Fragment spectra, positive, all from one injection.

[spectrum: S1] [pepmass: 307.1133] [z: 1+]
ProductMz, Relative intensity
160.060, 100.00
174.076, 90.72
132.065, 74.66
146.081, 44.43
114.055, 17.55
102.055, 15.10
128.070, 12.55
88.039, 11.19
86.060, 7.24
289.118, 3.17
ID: Likely formula C11H18N2O8 ([M+H]+, ion C11H19N2O8+). Likely class: Carboxylic acids and derivatives. tR 67 s.
Peak assignments: m/z 86.060 C4H8NO+ | m/z 88.039 C3H6NO2+ | m/z 102.055 C4H8NO2+ | m/z 114.055 C5H8NO2+ | m/z 128.070 C6H10NO2+ | m/z 132.065 C5H10NO3+ | m/z 146.081 C6H12NO3+ | m/z 160.060 C6H10NO4+ | m/z 174.076 C7H12NO4+
Candidates for C11H18N2O8 [M+H]+, with the chance of each: CC(C(=O)O)N(CCN(CC(=O)O)CC(=O)O)CC(=O)O (0.14) | COC(=O)CN(CCN(CC(=O)O)CC(=O)O)CC(=O)O (in silico) (0.04) | CC(CN(CC(=O)O)CC(=O)O)N(CC(=O)O)CC(=O)O (0.03) | something else (0.79)

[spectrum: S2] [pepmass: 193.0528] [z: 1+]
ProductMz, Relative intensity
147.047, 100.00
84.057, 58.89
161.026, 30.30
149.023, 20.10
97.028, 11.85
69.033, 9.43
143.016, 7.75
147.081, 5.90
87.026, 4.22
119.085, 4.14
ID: Likely formula C7H12O4S ([M+H]+, ion C7H13O4S+). tR 75 s.
Peak assignments: m/z 69.033 C4H5O+ | m/z 87.026 C4H7S+ | m/z 97.028 C5H5O2+ (C2H8O2S lost) | m/z 143.016 C6H7O2S+ (CH6O2 lost) | m/z 147.047 C6H11O2S+ (CH2O2 lost) | m/z 161.026 C6H9O3S+ (CH4O lost)

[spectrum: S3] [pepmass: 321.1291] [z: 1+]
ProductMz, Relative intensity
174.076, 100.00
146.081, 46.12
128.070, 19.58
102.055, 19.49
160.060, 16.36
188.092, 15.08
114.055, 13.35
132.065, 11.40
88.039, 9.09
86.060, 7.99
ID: Likely formula C12H20N2O8 ([M+H]+, ion C12H21N2O8+). Likely class: Carboxylic acids and derivatives. tR 90 s.
Peak assignments: m/z 86.060 C4H8NO+ | m/z 88.039 C3H6NO2+ | m/z 102.055 C4H8NO2+ | m/z 114.055 C5H8NO2+ | m/z 128.070 C6H10NO2+ | m/z 132.065 C5H10NO3+ | m/z 146.081 C6H12NO3+ | m/z 160.060 C6H10NO4+ | m/z 174.076 C7H12NO4+ | m/z 188.092 C8H14NO4+
Candidates for C12H20N2O8 [M+H]+, with the chance of each: COC(=O)CN(CCN(CC(=O)O)CC(=O)OC)CC(=O)O (0.15) | CC(C(=O)O)N(CCN(CC(=O)O)C(C)C(=O)O)CC(=O)O (0.07) | O=C(O)CCN(CCN(CCC(=O)O)CC(=O)O)CC(=O)O (0.04) | something else (0.74)

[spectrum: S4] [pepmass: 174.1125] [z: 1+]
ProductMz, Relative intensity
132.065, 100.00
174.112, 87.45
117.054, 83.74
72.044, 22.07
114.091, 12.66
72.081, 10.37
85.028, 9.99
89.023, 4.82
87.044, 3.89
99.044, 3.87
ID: Likely formula C8H15NO3 ([M+H]+, ion C8H16NO3+). tR 91 s.
Peak assignments: m/z 72.044 C3H6NO+ | m/z 72.081 C4H10N+ | m/z 85.028 C4H5O2+ (C4H11NO lost) | m/z 89.023 C3H5O3+ (C5H11N lost) | m/z 114.091 C6H12NO+ (C2H4O2 lost) | m/z 117.054 C5H9O3+ (C3H7N lost) | m/z 132.065 C5H10NO3+ (C3H6 lost) | m/z 174.112 C8H16NO3+ (precursor)
Candidates for C8H15NO3 [M+H]+, with the chance of each: methyl 2-propan-2-yl-1,2-oxazolidine-5-carboxylate, COC(=O)C1CCN(C(C)C)O1 (0.17) | something else (0.83)

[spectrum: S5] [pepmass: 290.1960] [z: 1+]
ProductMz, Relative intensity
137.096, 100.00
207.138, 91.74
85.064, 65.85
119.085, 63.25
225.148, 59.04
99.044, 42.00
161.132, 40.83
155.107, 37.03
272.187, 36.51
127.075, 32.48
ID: The ion is C14H28NO5+. tR 94 s.
Peak assignments: m/z 85.064 C5H9O+ | m/z 99.044 C5H7O2+ | m/z 119.085 C9H11+ | m/z 127.075 C7H11O2+ | m/z 137.096 C9H13O+ | m/z 155.107 C9H15O2+ | m/z 161.132 C12H17+ | m/z 207.138 C13H19O2+ (CH9NO3 lost) | m/z 225.148 C13H21O3+ (CH7NO2 lost)

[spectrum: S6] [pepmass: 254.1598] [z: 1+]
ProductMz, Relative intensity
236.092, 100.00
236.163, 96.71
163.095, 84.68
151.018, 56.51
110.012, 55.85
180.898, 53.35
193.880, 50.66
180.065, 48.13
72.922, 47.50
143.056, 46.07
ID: No confident match or formula. tR 108 s.

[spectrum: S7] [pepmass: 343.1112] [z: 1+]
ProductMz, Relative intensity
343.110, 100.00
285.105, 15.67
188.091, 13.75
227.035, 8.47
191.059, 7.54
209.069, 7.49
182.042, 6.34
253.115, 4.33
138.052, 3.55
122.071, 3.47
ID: Likely formula C12H20N2O8 ([M+Na]+, ion C12H20N2NaO8+). Likely class: Carboxylic acids and derivatives. tR 116 s.
Peak assignments: m/z 138.052 C5H9NNaO2+ | m/z 182.042 C6H9NNaO4+ | m/z 188.091 C8H14NO4+ | m/z 253.115 C10H18N2NaO4+ (C2H2O4 lost) | m/z 285.105 C10H18N2NaO6+ (C2H2O2 lost) | m/z 343.110 C12H20N2NaO8+ (precursor)
Candidates for C12H20N2O8 [M+Na]+, with the chance of each: COC(=O)CN(CCN(CC(=O)O)CC(=O)O)CC(=O)OC (0.21) | O=C(O)CN(CCCCN(CC(=O)O)CC(=O)O)CC(=O)O (0.07) | CC(=O)OCCN(CCN(CC(=O)O)CC(=O)O)CC(=O)O (0.04) | something else (0.68)

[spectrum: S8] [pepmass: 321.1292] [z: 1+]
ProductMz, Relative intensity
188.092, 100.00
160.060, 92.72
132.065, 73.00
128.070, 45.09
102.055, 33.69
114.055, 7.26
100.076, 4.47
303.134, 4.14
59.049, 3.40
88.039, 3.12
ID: Likely formula C12H20N2O8 ([M+H]+, ion C12H21N2O8+). Likely class: Carboxylic acids and derivatives. tR 121 s.
Peak assignments: m/z 100.076 C5H10NO+ | m/z 102.055 C4H8NO2+ | m/z 114.055 C5H8NO2+ | m/z 128.070 C6H10NO2+ | m/z 132.065 C5H10NO3+ | m/z 160.060 C6H10NO4+ | m/z 188.092 C8H14NO4+

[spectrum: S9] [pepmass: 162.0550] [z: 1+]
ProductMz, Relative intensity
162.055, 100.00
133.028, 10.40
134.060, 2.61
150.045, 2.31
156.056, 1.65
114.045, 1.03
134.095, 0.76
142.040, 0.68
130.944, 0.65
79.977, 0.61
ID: The ion is C9H8NO2+. tR 131 s.
Peak assignments: m/z 133.028 C8H5O2+ (CH3N lost) | m/z 134.060 C8H8NO+ (CO lost) | m/z 162.055 C9H8NO2+ (precursor)
Candidates, with the chance of each: 2-(methylcarbamoyl)benzoic acid, CNC(=O)c1ccccc1C(=O)O as [M+H-H2O]+ (0.07) | N-Methylphthalimide, CN1C(=O)c2ccccc2C1=O as [M+H]+ (0.05) | Hippuric acid, O=C(O)CNC(=O)c1ccccc1 as [M+H-H2O]+ (0.04) | something else (0.84)

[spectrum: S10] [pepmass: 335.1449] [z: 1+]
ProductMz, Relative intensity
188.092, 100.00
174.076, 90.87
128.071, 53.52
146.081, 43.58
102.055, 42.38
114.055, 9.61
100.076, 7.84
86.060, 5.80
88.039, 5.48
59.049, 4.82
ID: Likely formula C13H22N2O8 ([M+H]+, ion C13H23N2O8+). Likely class: Carboxylic acids and derivatives. tR 191 s.
Peak assignments: m/z 59.049 C3H7O+ | m/z 86.060 C4H8NO+ | m/z 88.039 C3H6NO2+ | m/z 100.076 C5H10NO+ | m/z 102.055 C4H8NO2+ | m/z 114.055 C5H8NO2+ | m/z 128.071 C6H10NO2+ | m/z 146.081 C6H12NO3+ | m/z 174.076 C7H12NO4+ | m/z 188.092 C8H14NO4+
Candidates for C13H22N2O8 [M+H]+, with the chance of each: COC(=O)CN(CCN(CC(=O)OC)CC(=O)OC)CC(=O)O (0.31) | something else (0.69)

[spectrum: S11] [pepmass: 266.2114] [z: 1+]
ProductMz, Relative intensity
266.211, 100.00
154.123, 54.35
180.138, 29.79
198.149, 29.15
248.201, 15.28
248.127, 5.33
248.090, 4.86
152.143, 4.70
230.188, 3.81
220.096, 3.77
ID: The ion is C16H28NO2+. tR 206 s.
Peak assignments: m/z 152.143 C10H18N+ | m/z 154.123 C9H16NO+ | m/z 180.138 C11H18NO+ (C5H10O lost) | m/z 198.149 C11H20NO2+ (C5H8 lost) | m/z 248.201 C16H26NO+ (H2O lost) | m/z 266.211 C16H28NO2+ (precursor)

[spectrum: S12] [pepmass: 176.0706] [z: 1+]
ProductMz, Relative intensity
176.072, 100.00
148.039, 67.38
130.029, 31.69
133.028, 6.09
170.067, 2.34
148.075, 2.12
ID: No confident match or formula. tR 227 s.

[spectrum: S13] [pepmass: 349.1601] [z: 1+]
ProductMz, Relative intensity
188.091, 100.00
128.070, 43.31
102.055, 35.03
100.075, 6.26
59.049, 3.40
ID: Likely formula C14H24N2O8 ([M+H]+, ion C14H25N2O8+). Likely class: Carboxylic acids and derivatives. tR 305 s.
Peak assignments: m/z 100.075 C5H10NO+ | m/z 102.055 C4H8NO2+ | m/z 128.070 C6H10NO2+ | m/z 188.091 C8H14NO4+
Candidates for C14H24N2O8 [M+H]+, with the chance of each: O=C(O)CCN(CCC(=O)O)CCN(CCC(=O)O)CCC(=O)O (0.30) | COC(=O)CN(CCN(CC(=O)OC)CC(=O)OC)CC(=O)OC (0.27) | something else (0.43)

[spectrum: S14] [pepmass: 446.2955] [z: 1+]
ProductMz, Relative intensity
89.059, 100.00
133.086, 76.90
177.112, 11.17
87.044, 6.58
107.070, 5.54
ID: Likely formula C19H40O10 ([M+NH4]+, ion C19H44NO10+). Likely class: Organooxygen compounds. tR 334 s.
Peak assignments: m/z 87.044 C4H7O2+ | m/z 89.059 C4H9O2+ | m/z 107.070 C4H11O3+ | m/z 133.086 C6H13O3+ | m/z 177.112 C8H17O4+
Candidates for C19H40O10 [M+NH4]+, with the chance of each: CC(O)COCCOCCOCCOCCOCCOCCOCCOCCO (0.27) | CC(CO)OCCOCCOCCOCCOCCOCCOCCOCCO (in silico) (0.09) | nonaethylene glycol monomethyl ether, COCCOCCOCCOCCOCCOCCOCCOCCOCCO (0.07) | OCCCOCCOCCOCCOCCOCCOCCOCCOCCO (in silico) (0.04) | something else (0.53)

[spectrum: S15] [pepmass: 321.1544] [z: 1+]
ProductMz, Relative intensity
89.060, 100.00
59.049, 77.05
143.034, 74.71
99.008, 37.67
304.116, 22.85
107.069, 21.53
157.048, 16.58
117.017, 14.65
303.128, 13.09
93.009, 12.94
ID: Likely formula C14H24O8 ([M+H]+, ion C14H25O8+). tR 373 s.
Peak assignments: m/z 59.049 C3H7O+ | m/z 89.060 C4H9O2+ | m/z 99.008 C4H3O3+ | m/z 107.069 C4H11O3+ | m/z 117.017 C4H5O4+ | m/z 143.034 C6H7O4+
Candidates for C14H24O8 [M+H]+, with the chance of each: bis[2-(2-methoxyethoxy)ethyl] (Z)-but-2-enedioate, COCCOCCOC(=O)C=CC(=O)OCCOCCOC (0.18) | something else (0.82)

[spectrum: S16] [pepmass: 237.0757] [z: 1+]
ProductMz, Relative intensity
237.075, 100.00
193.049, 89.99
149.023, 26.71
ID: The ion is C12H13O5+. tR 443 s.
Peak assignments: m/z 149.023 C8H5O3+ (C4H8O2 lost) | m/z 193.049 C10H9O4+ (C2H4O lost) | m/z 237.075 C12H13O5+ (precursor)
Candidates, with the chance of each: Bis(2-Hydroxyethyl) terephthalate, O=C(OCCO)c1ccc(C(=O)OCCO)cc1 as [M+H-H2O]+ (0.25) | O=C1OCCOCCOC(=O)c2ccccc21 as [M+H]+ (0.08) | O=C1OCCOCCOC(=O)c2cccc1c2 as [M+H]+ (0.07) | O=C1OCCOCCOC(=O)c2ccc1cc2 as [M+H]+ (0.07) | something else (0.53)

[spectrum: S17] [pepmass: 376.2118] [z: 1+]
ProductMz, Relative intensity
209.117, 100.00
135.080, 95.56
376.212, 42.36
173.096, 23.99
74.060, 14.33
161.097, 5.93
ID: The ion is C21H30NO5+. Likely class: Benzene and substituted derivatives. tR 457 s.
Peak assignments: m/z 74.060 C3H8NO+ | m/z 135.080 C9H11O+ | m/z 161.097 C11H13O+ | m/z 173.096 C12H13O+ | m/z 209.117 C12H17O3+ | m/z 376.212 C21H30NO5+ (precursor)

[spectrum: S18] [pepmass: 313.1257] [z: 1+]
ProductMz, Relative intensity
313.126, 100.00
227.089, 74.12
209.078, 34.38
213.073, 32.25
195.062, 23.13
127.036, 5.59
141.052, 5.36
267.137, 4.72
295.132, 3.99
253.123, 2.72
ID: Likely formula C13H22O7 ([M+Na]+, ion C13H22NaO7+). tR 521 s.
Peak assignments: m/z 127.036 C4H8NaO3+ | m/z 141.052 C5H10NaO3+ | m/z 195.062 C8H12NaO4+ | m/z 209.078 C9H14NaO4+ | m/z 213.073 C8H14NaO5+ | m/z 227.089 C9H16NaO5+ (C4H6O2 lost) | m/z 313.126 C13H22NaO7+ (precursor)
Candidates for C13H22O7 [M+Na]+, with the chance of each: COC(=O)CC(C)OC(=O)CC(C)OC(=O)CC(C)O (0.13) | something else (0.87)

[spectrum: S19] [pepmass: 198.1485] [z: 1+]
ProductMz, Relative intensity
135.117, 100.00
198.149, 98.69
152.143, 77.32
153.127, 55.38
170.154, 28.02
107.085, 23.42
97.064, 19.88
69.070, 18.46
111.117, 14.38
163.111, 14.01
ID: The ion is C11H20NO2+. tR 532 s.
Peak assignments: m/z 69.070 C5H9+ | m/z 97.064 C6H9O+ | m/z 107.085 C8H11+ (C3H9NO2 lost) | m/z 111.117 C8H15+ (C3H5NO2 lost) | m/z 135.117 C10H15+ (CH5NO2 lost) | m/z 152.143 C10H18N+ (CH2O2 lost) | m/z 153.127 C10H17O+ (CH3NO lost) | m/z 163.111 C11H15O+ (H2O + NH3 lost) | m/z 170.154 C10H20NO+ (CO lost) | m/z 198.149 C11H20NO2+ (precursor)

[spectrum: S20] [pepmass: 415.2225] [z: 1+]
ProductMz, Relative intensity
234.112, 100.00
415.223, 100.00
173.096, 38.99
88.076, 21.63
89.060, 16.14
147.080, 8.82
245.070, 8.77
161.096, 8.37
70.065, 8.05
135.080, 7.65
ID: Likely formula C23H30N2O5 ([M+H]+, ion C23H31N2O5+). tR 533 s.
Peak assignments: m/z 70.065 C4H8N+ | m/z 88.076 C4H10NO+ | m/z 135.080 C9H11O+ | m/z 147.080 C10H11O+ | m/z 161.096 C11H13O+ | m/z 173.096 C12H13O+ | m/z 234.112 C13H16NO3+ | m/z 415.223 C23H31N2O5+ (precursor)

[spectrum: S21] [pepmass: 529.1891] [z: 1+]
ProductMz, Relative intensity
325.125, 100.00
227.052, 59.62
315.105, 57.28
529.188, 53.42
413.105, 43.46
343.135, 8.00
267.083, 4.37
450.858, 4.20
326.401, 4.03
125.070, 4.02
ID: Likely formula C22H34O13 ([M+Na]+, ion C22H34NaO13+). Likely class: Carboxylic acids and derivatives. tR 545 s.
Peak assignments: m/z 227.052 C8H12NaO6+ | m/z 267.083 C11H16NaO6+ | m/z 315.105 C12H20NaO8+ | m/z 325.125 C14H22NaO7+ | m/z 343.135 C14H24NaO8+ | m/z 413.105 C16H22NaO11+ | m/z 529.188 C22H34NaO13+ (precursor)

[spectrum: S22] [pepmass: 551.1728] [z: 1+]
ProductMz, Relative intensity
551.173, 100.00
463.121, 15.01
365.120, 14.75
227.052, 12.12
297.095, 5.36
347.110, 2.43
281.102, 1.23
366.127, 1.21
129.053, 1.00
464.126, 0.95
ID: Likely formula C24H32O13 ([M+Na]+, ion C24H32NaO13+). tR 613 s.
Peak assignments: m/z 129.053 C4H10NaO3+ | m/z 227.052 C8H12NaO6+ | m/z 281.102 C14H17O6+ | m/z 347.110 C16H20NaO7+ | m/z 365.120 C16H22NaO8+ | m/z 551.173 C24H32NaO13+ (precursor)

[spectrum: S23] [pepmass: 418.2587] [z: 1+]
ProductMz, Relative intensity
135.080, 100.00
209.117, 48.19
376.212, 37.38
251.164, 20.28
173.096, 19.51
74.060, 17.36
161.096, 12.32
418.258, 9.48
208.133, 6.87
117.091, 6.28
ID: The ion is C24H36NO5+. Likely class: Benzene and substituted derivatives. tR 635 s.
Peak assignments: m/z 74.060 C3H8NO+ | m/z 117.091 C6H13O2+ | m/z 135.080 C9H11O+ | m/z 161.096 C11H13O+ | m/z 173.096 C12H13O+ | m/z 208.133 C12H18NO2+ | m/z 209.117 C12H17O3+ | m/z 251.164 C15H23O3+ | m/z 376.212 C21H30NO5+ (C3H6 lost) | m/z 418.258 C24H36NO5+ (precursor)

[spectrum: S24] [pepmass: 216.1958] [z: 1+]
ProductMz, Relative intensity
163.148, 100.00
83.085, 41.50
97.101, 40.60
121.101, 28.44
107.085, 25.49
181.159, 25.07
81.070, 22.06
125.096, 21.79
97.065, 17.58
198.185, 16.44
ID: The ion is C12H26NO2+. tR 640 s.
Peak assignments: m/z 81.070 C6H9+ | m/z 83.085 C6H11+ | m/z 97.065 C6H9O+ | m/z 97.101 C7H13+ | m/z 107.085 C8H11+ | m/z 121.101 C9H13+ (C3H13NO2 lost) | m/z 163.148 C12H19+ (2 H2O + NH3 lost) | m/z 181.159 C12H21O+ (H2O + NH3 lost) | m/z 198.185 C12H24NO+ (H2O lost)

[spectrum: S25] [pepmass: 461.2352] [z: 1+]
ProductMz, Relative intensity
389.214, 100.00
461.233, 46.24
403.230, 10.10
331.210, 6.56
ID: Likely formula C20H38O10 ([M+Na]+, ion C20H38NaO10+). Likely class: Carboxylic acids and derivatives. tR 658 s.
Peak assignments: m/z 331.210 C17H31O6+ | m/z 389.214 C17H34NaO8+ (C3H4O2 lost) | m/z 403.230 C18H36NaO8+ (C2H2O2 lost) | m/z 461.233 C20H38NaO10+ (precursor)
Candidates for C20H38O10 [M+Na]+, with the chance of each: CC(COC(C)COC(C)COC(C)COC(C)COC(C)C(=O)O)OCC(=O)O (in silico) (0.12) | C=CCOCCOCCOCCOCCOCCOCCOCCOCCC(=O)O (0.07) | something else (0.81)

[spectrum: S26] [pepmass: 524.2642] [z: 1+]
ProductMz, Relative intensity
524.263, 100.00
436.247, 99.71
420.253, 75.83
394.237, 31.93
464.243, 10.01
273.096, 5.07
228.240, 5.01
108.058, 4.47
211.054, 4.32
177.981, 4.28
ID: Tentative composition C30H38NO7+. tR 662 s.
Peak assignments: m/z 273.096 C12H17O7+ | m/z 394.237 C25H32NO3+ | m/z 420.253 C27H34NO3+ | m/z 436.247 C27H34NO4+ (C3H4O3 lost) | m/z 464.243 C28H34NO5+ (C2H4O2 lost) | m/z 524.263 C30H38NO7+ (precursor)

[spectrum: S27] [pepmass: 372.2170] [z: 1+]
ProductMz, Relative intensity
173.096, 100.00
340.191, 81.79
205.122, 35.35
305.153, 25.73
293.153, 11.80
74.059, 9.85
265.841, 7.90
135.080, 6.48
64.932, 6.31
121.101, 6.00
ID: The ion is C22H30NO4+. Likely class: Benzene and substituted derivatives. tR 662 s.
Peak assignments: m/z 74.059 C3H8NO+ | m/z 121.101 C9H13+ | m/z 135.080 C9H11O+ | m/z 173.096 C12H13O+ | m/z 205.122 C13H17O2+ | m/z 293.153 C20H21O2+ (C2H9NO2 lost) | m/z 305.153 C21H21O2+ (CH9NO2 lost) | m/z 340.191 C21H26NO3+ (CH4O lost)

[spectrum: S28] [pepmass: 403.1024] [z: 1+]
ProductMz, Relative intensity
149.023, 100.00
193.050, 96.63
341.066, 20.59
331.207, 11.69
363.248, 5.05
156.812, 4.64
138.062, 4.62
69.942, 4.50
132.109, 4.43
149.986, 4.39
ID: Likely formula C20H18O9 ([M+H]+, ion C20H19O9+). tR 697 s.
Peak assignments: m/z 149.023 C8H5O3+ | m/z 193.050 C10H9O4+ | m/z 341.066 C18H13O7+ (C2H6O2 lost)
Candidates for C20H18O9 [M+H]+, with the chance of each: O=C(O)c1ccc(C(=O)OCCOC(=O)c2ccc(C(=O)OCCO)cc2)cc1 (0.25) | O=C(O)c1ccccc1C(=O)OCCOCCOC(=O)c1ccccc1C(=O)O (0.05) | O=C(O)c1ccccc1C(=O)OCCOC(=O)c1ccccc1C(=O)OCCO (in silico) (0.03) | something else (0.67)

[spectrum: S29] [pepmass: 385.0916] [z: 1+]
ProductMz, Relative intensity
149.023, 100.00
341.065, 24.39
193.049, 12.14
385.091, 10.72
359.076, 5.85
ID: The ion is C20H17O8+. tR 698 s.
Peak assignments: m/z 149.023 C8H5O3+ | m/z 193.049 C10H9O4+ | m/z 341.065 C18H13O7+ (C2H4O lost) | m/z 359.076 C18H15O8+ (C2H2 lost) | m/z 385.091 C20H17O8+ (precursor)

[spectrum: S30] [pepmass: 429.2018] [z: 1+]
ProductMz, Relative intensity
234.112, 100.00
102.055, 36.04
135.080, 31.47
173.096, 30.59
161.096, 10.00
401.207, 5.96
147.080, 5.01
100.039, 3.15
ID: Likely formula C23H28N2O6 ([M+H]+, ion C23H29N2O6+). tR 709 s.
Peak assignments: m/z 102.055 C4H8NO2+ | m/z 135.080 C9H11O+ | m/z 147.080 C10H11O+ | m/z 161.096 C11H13O+ | m/z 173.096 C12H13O+ | m/z 234.112 C13H16NO3+ | m/z 401.207 C22H29N2O5+ (CO lost)
Candidates for C23H28N2O6 [M+H]+, with the chance of each: CC(C)(c1ccc(OCC(O)CNC=O)cc1)c1ccc(OCC2CNC(=O)O2)cc1 (in silico) (0.15) | something else (0.85)

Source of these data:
Source given for the study: environmental samples
Instrument: Q Exactive
Preparation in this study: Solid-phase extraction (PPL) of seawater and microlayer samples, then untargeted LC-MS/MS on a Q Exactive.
Sample: setting: seaspray mesocosm; material: sea surface microlayer; extract: solid-phase extraction (PPL)
Project: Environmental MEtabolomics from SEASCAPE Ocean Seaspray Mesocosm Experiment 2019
